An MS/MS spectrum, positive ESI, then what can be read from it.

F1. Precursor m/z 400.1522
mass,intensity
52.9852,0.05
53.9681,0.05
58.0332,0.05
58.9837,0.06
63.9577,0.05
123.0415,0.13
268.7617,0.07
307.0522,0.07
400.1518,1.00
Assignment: Not annotated. It comes off at 4.7 min.

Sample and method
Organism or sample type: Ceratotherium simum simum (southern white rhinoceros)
MS platform: Q Exactive
Material: feces
Method: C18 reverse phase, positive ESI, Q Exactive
Sex: female
Health: healthy
Latitude and longitude as deposited: 32.88 N, 117.23 W
Extract: methanol-water (1:1)
Setting: zoo
Title: SD Zoo - Rhino fecal samples 2019
